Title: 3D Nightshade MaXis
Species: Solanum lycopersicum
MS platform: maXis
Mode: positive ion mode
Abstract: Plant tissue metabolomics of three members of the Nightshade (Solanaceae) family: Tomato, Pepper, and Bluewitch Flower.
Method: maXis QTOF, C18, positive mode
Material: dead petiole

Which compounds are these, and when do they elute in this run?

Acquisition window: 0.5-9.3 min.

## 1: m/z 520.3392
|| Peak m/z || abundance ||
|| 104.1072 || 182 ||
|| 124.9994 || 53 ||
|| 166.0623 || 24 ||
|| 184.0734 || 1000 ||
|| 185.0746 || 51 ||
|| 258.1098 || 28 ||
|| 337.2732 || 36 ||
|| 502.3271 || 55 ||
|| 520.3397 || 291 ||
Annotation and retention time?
Level 3: LPC 18:2 | C26H50NO7P | [M+H]+. tR 335 s.
Annotated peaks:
m/z 104.1072 C5H14NO+
m/z 124.9994 C2H6O4P+
m/z 184.0734 C5H15NO4P+
m/z 502.3271 C26H49NO6P+ loss of H2O
m/z 520.3397 C26H51NO7P+ precursor

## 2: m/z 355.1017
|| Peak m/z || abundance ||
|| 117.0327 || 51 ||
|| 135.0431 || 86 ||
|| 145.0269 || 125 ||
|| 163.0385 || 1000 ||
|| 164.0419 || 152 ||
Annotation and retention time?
Chlorogenic Acid, C16H18O9, [M+H]+, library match (level 2). SMILES O=C(C=Cc1ccc(O)c(O)c1)OC1CC(O)(C(=O)O)CC(O)C1O The spectrum does not separate it from Cryptochlorogenic acid (O=C(C=Cc1ccc(O)c(O)c1)OC1C(O)CC(O)(C(=O)O)CC1O). Belongs to Organic oxygen compounds / Organooxygen compounds. tR 110 s.
Annotated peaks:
m/z 117.0327 C8H5O+
m/z 135.0431 C8H7O2+
m/z 145.0269 C9H5O2+
m/z 163.0385 C9H7O3+

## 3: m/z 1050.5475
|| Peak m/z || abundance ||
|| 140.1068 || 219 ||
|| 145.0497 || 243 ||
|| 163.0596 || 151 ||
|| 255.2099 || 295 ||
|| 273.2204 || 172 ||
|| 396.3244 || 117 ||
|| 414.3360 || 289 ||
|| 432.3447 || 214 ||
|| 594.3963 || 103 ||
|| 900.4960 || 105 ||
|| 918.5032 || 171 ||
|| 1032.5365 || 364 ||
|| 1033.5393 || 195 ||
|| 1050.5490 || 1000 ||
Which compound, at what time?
Ion C50H84NO22+, likely [M+H]+ of C50H83NO22; structure open. Likely class: Steroids and steroid derivatives. tR 225 s.
Annotated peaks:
m/z 140.1068 C8H14NO+
m/z 145.0497 C6H9O4+
m/z 163.0596 C6H11O5+
m/z 273.2204 C19H29O+
m/z 396.3244 C27H42NO+
m/z 414.3360 C27H44NO2+
m/z 432.3447 C27H46NO3+
m/z 918.5032 C45H76NO18+
m/z 1032.5365 C50H82NO21+ loss of H2O
m/z 1050.5490 C50H84NO22+ precursor
Possible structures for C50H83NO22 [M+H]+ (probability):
Lycoperoside H, CC1CNC2C(C)C3C(CC4C5CCC6CC(OC7OC(CO)C(OC8OC(CO)C(O)C(OC9OCC(O)C(O)C9O)C8OC8OC(CO)C(O)C(O)C8O)C(O)C7O)CCC6(C)C5CCC43C)OC2(O)C1, p=0.20
CC1CNC2(OC3CC4C5CCC6CC(OC7OC(CO)C(OC8OC(CO)C(O)C(OC9OCC(O)C(O)C9O)C8OC8OC(CO)C(O)C(O)C8O)C(O)C7O)CCC6(C)C5CCC4(C)C3C2C)C(O)C1 (in silico), p=0.14
CC1CCC2(CC3OC4C5CCC6CC(OC7OC(CO)C(OC8C(CO)OC(O)C(OOC9OC(CO)C(O)C(O)C9O)C8OC8CC(O)C(O)C(O)O8)C(O)C7O)CCC6(C)C5CCC4(C)C3C2C)NC1, p=0.03
something else, p=0.63

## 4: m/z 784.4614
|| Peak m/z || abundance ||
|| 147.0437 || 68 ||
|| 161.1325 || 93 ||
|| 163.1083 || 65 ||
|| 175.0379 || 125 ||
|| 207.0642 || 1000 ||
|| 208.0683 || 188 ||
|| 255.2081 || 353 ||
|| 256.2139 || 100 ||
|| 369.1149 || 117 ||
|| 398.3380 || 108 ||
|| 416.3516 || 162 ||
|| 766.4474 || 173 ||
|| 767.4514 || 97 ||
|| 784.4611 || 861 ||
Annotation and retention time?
Ion C44H66NO11+, likely [M+H]+ of C44H65NO11; structure open. Likely class: Steroids and steroid derivatives. tR 222 s.
Annotated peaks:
m/z 147.0437 C9H7O2+
m/z 175.0379 C10H7O3+
m/z 207.0642 C11H11O4+
m/z 416.3516 C27H46NO2+
m/z 766.4474 C44H64NO10+ loss of H2O
m/z 784.4611 C44H66NO11+ precursor
Possible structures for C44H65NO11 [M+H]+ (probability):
COc1cc(C=CC(=O)OCC2OC(OC3CCC4(C)C(CCC5C4CCC4(C)C5CC5OC6(CCC(C)CN6)C(C)C54)C3)C(O)C(O)C2O)cc(OC)c1O (in silico), p=0.14
COc1cc(C=CC(=O)OC2C(OC3CCC4(C)C(CCC5C4CCC4(C)C5CC5OC6(CCC(C)CN6)C(C)C54)C3)OC(CO)C(O)C2O)cc(OC)c1O (in silico), p=0.05
something else, p=0.81

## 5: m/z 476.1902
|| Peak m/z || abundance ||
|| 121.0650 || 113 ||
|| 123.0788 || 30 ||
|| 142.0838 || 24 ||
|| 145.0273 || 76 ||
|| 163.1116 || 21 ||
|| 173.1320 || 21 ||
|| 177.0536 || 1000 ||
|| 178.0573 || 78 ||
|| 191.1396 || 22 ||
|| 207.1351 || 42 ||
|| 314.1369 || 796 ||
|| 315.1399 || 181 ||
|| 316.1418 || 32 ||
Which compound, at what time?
Ion C24H30NO9+, likely [M+H]+ of C24H29NO9; structure open. Likely class: Organooxygen compounds. tR 162 s.
Annotated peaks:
m/z 121.0650 C8H9O+
m/z 145.0273 C9H5O2+
m/z 177.0536 C10H9O3+
m/z 314.1369 C18H20NO4+
Possible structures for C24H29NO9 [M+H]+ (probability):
COc1cc(C=CC(=O)NCCc2ccc(O)cc2)ccc1OC1OC(CO)C(O)C(O)C1O, p=0.47
N-feruloyl tyramine-4-O-glucoside, COc1cc(C=CC(=O)NCCc2ccc(OC3OC(CO)C(O)C(O)C3O)cc2)ccc1O, p=0.30
something else, p=0.23

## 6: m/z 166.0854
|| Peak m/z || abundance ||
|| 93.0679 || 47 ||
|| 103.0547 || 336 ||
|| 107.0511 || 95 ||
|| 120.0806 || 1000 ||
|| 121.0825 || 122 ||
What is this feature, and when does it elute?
C9H11NO2, seen as [M+H]+; assigned to Phenylalanine, NC(Cc1ccccc1)C(=O)O. Likely class: Carboxylic acids and derivatives. tR 32 s.
Annotated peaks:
m/z 103.0547 C8H7+ loss of CH5NO2
m/z 120.0806 C8H10N+ phenylalanine immonium
Possible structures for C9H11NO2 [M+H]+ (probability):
Phenylalanine, NC(Cc1ccccc1)C(=O)O, p=0.94
something else, p=0.06

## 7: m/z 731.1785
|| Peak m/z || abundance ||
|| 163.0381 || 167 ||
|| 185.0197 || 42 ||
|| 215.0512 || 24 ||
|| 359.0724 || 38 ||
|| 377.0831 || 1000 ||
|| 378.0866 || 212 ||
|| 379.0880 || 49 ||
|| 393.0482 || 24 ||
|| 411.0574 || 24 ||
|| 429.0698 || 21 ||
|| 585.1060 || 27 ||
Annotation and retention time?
Composition C32H36NaO18+; not identified further. Likely class: Organooxygen compounds. tR 123 s.
Annotated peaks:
m/z 163.0381 C9H7O3+
m/z 185.0197 C9H6NaO3+

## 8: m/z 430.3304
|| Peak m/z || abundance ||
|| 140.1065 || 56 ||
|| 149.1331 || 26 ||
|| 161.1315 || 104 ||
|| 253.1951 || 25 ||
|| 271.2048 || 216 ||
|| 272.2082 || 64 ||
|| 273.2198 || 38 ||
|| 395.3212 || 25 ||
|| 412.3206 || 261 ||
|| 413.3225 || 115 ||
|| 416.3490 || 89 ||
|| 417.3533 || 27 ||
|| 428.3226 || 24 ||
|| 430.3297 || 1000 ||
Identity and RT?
Composition C27H44NO3+; not identified further. tR 315 s.
Annotated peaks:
m/z 140.1065 C8H14NO+
m/z 149.1331 C11H17+
m/z 253.1951 C19H25+
m/z 271.2048 C19H27O+
m/z 273.2198 C19H29O+
m/z 412.3206 C27H42NO2+ loss of H2O

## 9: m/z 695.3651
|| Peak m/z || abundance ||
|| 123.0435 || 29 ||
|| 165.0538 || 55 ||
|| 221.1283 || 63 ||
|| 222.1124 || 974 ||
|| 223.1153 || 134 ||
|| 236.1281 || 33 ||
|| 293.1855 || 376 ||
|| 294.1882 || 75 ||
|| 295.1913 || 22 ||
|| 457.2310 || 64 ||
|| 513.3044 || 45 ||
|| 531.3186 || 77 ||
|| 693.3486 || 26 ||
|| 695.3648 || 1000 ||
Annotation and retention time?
Ion C37H51N4O9+, likely [M+H]+ of C37H50N4O9; structure open. Likely class: Phenols. tR 164 s.
Annotated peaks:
m/z 165.0538 C9H9O3+
m/z 221.1283 C12H17N2O2+
m/z 222.1124 C12H16NO3+
m/z 293.1855 C16H25N2O3+
m/z 695.3648 C37H51N4O9+ precursor
Possible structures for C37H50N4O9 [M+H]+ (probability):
NCCCN(CCCCN(CCCNC(=O)CCc1ccc(O)c(O)c1)C(=O)CCc1ccc(O)c(O)c1)C(=O)CCc1ccc(O)c(O)c1, p=0.19
O=C(CCc1ccc(O)c(O)c1)NCCCNCCCCN(CCCNC(=O)CCc1ccc(O)c(O)c1)C(=O)CCc1ccc(O)c(O)c1 (in silico), p=0.19
something else, p=0.62

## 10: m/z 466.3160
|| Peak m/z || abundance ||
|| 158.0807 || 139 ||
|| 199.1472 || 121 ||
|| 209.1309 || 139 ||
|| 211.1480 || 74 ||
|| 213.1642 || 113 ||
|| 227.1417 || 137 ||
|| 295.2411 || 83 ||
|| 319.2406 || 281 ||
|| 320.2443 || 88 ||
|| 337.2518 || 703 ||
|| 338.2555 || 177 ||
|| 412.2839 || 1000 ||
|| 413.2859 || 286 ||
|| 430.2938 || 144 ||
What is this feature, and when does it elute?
C26H43NO6, [M+H]+: glycocholic acid or an isomer (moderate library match). CC(CCC(=O)NCC(=O)O)C1CCC2C3C(O)CC4CC(O)CCC4(C)C3CC(O)C12C The isomer glycohyocholic acid (CC(CCC(=O)NCC(=O)O)C1CCC2C3C(O)C(O)C4CC(O)CCC4(C)C3CCC12C) fits about as well. (Steroids and steroid derivatives). tR 248 s.
Annotated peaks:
m/z 158.0807 C7H12NO3+
m/z 199.1472 C15H19+
m/z 209.1309 C16H17+
m/z 211.1480 C16H19+
m/z 213.1642 C16H21+
m/z 227.1417 C16H19O+
m/z 319.2406 C24H31+
m/z 337.2518 C24H33O+
m/z 412.2839 C26H38NO3+ loss of 3 H2O
m/z 430.2938 C26H40NO4+ loss of 2 H2O

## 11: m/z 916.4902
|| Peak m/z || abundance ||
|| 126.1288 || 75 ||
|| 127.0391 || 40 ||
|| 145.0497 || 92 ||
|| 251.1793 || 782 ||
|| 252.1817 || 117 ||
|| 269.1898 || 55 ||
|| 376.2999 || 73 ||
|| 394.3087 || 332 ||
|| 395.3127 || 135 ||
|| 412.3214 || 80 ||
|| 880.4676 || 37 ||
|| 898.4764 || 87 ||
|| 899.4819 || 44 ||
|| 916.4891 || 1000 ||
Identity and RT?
Ion C45H74NO18+, likely [M+H]+ of C45H73NO18; structure open. Likely class: Steroids and steroid derivatives. tR 177 s.
Annotated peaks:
m/z 126.1288 C8H16N+
m/z 127.0391 C6H7O3+
m/z 145.0497 C6H9O4+
m/z 251.1793 C19H23+
m/z 269.1898 C19H25O+
m/z 376.2999 C27H38N+
m/z 394.3087 C27H40NO+
m/z 412.3214 C27H42NO2+
m/z 880.4676 C45H70NO16+ loss of 2 H2O
m/z 898.4764 C45H72NO17+ loss of H2O
m/z 916.4891 C45H74NO18+ precursor
Possible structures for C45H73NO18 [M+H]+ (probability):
CC1CCC2(NC1)OC1CC3C4CC=C5CC(OC6OC(CO)C(OC7OC(CO)C(O)C(O)C7OC7OC(CO)C(O)C(O)C7O)C(O)C6O)CCC5(C)C4CC(O)C3(C)C1C2C (in silico), p=0.14
CC1CCC2(NC1)OC1CC3C4CC=C5CC(OC6OC(CO)C(O)C(OC7OC(CO)C(O)C(O)C7O)C6OC6OC(CO)C(O)C(O)C6O)CCC5(C)C4CC(O)C3(C)C1C2C (in silico), p=0.03
something else, p=0.83

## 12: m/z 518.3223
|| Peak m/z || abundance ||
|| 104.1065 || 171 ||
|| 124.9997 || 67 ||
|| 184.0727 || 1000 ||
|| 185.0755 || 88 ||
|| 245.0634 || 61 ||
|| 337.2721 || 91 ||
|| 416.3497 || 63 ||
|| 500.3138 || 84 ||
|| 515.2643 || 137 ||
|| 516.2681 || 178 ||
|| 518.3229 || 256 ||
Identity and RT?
Level 3: LPC 18:3 | C26H48NO7P | [M+H]+. tR 319 s.
Annotated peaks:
m/z 104.1065 C5H14NO+
m/z 124.9997 C2H6O4P+
m/z 184.0727 C5H15NO4P+
m/z 337.2721 C21H37O3+
m/z 500.3138 C26H47NO6P+ loss of H2O
m/z 518.3229 C26H49NO7P+ precursor

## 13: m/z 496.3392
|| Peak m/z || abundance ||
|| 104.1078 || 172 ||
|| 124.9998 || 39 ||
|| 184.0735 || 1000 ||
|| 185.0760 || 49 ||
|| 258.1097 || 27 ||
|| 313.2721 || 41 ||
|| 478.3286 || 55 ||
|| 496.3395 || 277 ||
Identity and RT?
LPC 16:0, C24H50NO7P, [M+H]+; lysophosphatidylcholine by its class-specific fragments. tR 347 s.
Annotated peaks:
m/z 104.1078 C5H14NO+
m/z 184.0735 C5H15NO4P+
m/z 313.2721 C19H37O3+
m/z 478.3286 C24H49NO6P+ loss of H2O
m/z 496.3395 C24H51NO7P+ precursor

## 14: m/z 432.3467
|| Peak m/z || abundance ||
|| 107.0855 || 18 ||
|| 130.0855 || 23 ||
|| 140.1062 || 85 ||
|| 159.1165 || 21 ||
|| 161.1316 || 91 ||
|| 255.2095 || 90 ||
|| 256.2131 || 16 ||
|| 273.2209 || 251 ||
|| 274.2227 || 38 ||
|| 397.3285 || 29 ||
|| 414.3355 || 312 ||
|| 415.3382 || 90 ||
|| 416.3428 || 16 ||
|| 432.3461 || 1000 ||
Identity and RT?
Ion C27H46NO3+, likely [M+H]+ of C27H45NO3; structure open. Likely class: Steroids and steroid derivatives. tR 302 s.
Annotated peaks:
m/z 107.0855 C8H11+
m/z 130.0855 C6H12NO2+
m/z 140.1062 C8H14NO+
m/z 159.1165 C12H15+
m/z 273.2209 C19H29O+
m/z 414.3355 C27H44NO2+ loss of H2O
m/z 432.3461 C27H46NO3+ precursor
Possible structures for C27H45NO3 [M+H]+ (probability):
CC1CNC2(OC3CC4C5CCC6CC(O)CCC6(C)C5CCC4(C)C3C2C)C(O)C1, p=0.09
CC1CNC2C(C)C3C(CC4C5CCC6CC(O)CCC6(C)C5CCC43C)OC2(O)C1, p=0.04
CC1CNC2(CC1O)OC1CC3C4CCC5CC(O)CCC5(C)C4CCC3(C)C1C2C, p=0.04
something else, p=0.83

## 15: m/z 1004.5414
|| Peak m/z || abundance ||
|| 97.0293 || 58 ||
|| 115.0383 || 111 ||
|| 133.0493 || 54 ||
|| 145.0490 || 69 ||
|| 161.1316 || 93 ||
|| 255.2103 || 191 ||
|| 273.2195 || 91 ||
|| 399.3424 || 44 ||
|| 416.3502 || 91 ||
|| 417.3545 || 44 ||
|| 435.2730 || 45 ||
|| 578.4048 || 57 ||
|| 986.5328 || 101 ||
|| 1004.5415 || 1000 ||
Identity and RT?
Ion C49H82NO20+, likely [M+H]+ of C49H81NO20; structure open. Likely class: Steroids and steroid derivatives. tR 212 s.
Annotated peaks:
m/z 97.0293 C5H5O2+
m/z 115.0383 C5H7O3+
m/z 133.0493 C5H9O4+
m/z 145.0490 C6H9O4+
m/z 273.2195 C19H29O+
m/z 416.3502 C27H46NO2+
m/z 435.2730 C25H39O6+
m/z 578.4048 C33H56NO7+
m/z 986.5328 C49H80NO19+ loss of H2O
m/z 1004.5415 C49H82NO20+ precursor

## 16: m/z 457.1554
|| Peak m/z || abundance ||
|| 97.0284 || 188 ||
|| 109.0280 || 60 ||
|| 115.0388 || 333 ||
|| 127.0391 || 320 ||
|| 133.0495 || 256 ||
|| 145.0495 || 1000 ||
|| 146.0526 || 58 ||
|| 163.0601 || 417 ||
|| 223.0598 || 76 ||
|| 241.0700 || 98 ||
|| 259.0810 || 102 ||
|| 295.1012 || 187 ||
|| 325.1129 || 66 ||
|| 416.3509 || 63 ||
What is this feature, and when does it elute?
Composition C17H29O14+; not identified further. Likely class: Organooxygen compounds. tR 210 s.
Annotated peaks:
m/z 97.0284 C5H5O2+
m/z 109.0280 C6H5O2+
m/z 115.0388 C5H7O3+
m/z 127.0391 C6H7O3+
m/z 133.0495 C5H9O4+
m/z 145.0495 C6H9O4+
m/z 163.0601 C6H11O5+
m/z 223.0598 C11H11O5+
m/z 241.0700 C11H13O6+
m/z 259.0810 C11H15O7+
m/z 295.1012 C11H19O9+
m/z 325.1129 C12H21O10+
